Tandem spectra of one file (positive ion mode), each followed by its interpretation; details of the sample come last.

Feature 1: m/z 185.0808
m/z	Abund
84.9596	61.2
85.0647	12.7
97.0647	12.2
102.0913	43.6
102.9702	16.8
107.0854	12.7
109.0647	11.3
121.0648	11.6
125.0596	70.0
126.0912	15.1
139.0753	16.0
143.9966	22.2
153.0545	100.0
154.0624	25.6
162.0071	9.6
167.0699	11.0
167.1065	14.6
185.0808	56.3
C9H13O4+; most likely C9H12O4 as [M+H]+. No structure assigned. (p = 0.95). Retention 0.6 min.
Assigned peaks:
- 85.0647 = C5H9O+
- 97.0647 = C6H9O+
- 107.0854 = C8H11+
- 109.0647 = C7H9O+
- 121.0648 = C8H9O+
- 125.0596 = C7H9O2+
- 139.0753 = C8H11O2+
- 153.0545 = C8H9O3+
- 154.0624 = C8H10O3+•
- 167.0699 = C9H11O3+
- 185.0808 = C9H13O4+ (precursor)

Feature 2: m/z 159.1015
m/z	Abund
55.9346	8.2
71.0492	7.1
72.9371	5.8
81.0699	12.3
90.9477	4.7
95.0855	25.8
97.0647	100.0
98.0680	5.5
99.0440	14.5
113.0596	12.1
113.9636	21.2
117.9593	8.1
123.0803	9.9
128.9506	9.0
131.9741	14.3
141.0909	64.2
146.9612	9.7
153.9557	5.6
C8H15O3+; most likely C8H14O3 as [M+H]+. No structure assigned. (p = 0.90). Retention 0.6 min.
Assigned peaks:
- 71.0492 = C4H7O+
- 81.0699 = C6H9+
- 95.0855 = C7H11+
- 97.0647 = C6H9O+
- 99.0440 = C5H7O2+
- 113.0596 = C6H9O2+
- 123.0803 = C8H11O+
- 141.0909 = C8H13O2+

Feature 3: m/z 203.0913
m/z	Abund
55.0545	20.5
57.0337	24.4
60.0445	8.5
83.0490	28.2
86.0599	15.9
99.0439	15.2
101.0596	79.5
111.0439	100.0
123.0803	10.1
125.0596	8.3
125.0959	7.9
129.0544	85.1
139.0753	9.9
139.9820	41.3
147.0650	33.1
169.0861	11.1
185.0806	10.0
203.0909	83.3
Ion formula probably C9H15O5+. (p = 0.77). Retention 0.7 min.
Assigned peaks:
- 55.0545 = C4H7+
- 57.0337 = C3H5O+
- 83.0490 = C5H7O+
- 99.0439 = C5H7O2+
- 101.0596 = C5H9O2+
- 111.0439 = C6H7O2+
- 123.0803 = C8H11O+
- 125.0596 = C7H9O2+
- 125.0959 = C8H13O+
- 129.0544 = C6H9O3+
- 139.0753 = C8H11O2+
- 147.0650 = C6H11O4+
- 185.0806 = C9H13O4+
- 203.0909 = C9H15O5+ (precursor)

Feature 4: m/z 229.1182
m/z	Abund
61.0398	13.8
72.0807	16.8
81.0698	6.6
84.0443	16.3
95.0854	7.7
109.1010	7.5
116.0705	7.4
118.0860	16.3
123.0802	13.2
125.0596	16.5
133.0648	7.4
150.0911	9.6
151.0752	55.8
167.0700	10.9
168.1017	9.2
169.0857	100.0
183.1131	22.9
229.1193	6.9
Ion formula C10H17N2O4+; adduct and structure open. Class: Carboxylic acids and derivatives. (p = 1.00). Retention 0.7 min.
Assigned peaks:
- 72.0807 = C4H10N+
- 81.0698 = C6H9+
- 84.0443 = C4H6NO+
- 95.0854 = C7H11+
- 109.1010 = C8H13+
- 116.0705 = C5H10NO2+
- 118.0860 = C5H12NO2+
- 123.0802 = C8H11O+
- 125.0596 = C7H9O2+
- 133.0648 = C9H9O+
- 150.0911 = C9H12NO+
- 151.0752 = C9H11O2+
- 167.0700 = C9H11O3+
- 168.1017 = C9H14NO2+
- 169.0857 = C9H13O3+
- 183.1131 = C9H15N2O2+
- 229.1193 = C10H17N2O4+ (precursor)

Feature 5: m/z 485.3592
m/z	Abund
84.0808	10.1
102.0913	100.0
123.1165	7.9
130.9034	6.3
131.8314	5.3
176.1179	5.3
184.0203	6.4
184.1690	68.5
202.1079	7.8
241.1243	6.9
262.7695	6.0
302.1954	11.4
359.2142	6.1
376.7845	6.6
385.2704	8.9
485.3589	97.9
C26H49N2O6+; most likely C26H48N2O6 as [M+H]+. No structure assigned. (p = 0.96). Retention 0.8 min.
Chance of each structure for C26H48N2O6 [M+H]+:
- CC1(C)CC(OC(=O)CCC(=O)OC2CC(C)(C)N(CCO)C(C)(C)C2)CC(C)(C)N1CCO 49%
- CCON1C(C)(C)CC(OC(=O)CCC(=O)OC2CC(C)(C)N(OCC)C(C)(C)C2)CC1(C)C 5%
- something else 46%
Assigned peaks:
- 84.0808 = C5H10N+
- 102.0913 = C5H12NO+
- 123.1165 = C9H15+
- 184.1690 = C11H22NO+
- 202.1079 = C9H16NO4+
- 302.1954 = C15H28NO5+
- 385.2704 = C20H37N2O5+
- 485.3589 = C26H49N2O6+ (precursor)

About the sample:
Source given for the study: built environment
Acquired on: Q Exactive
This injection: setting: research building; surface location: building_door_handle; extract: 50% ethanol; material: metal surface swab; method: C18 positive ESI Q Exactive Plus
Dataset: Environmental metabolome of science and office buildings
Keywords: built environment
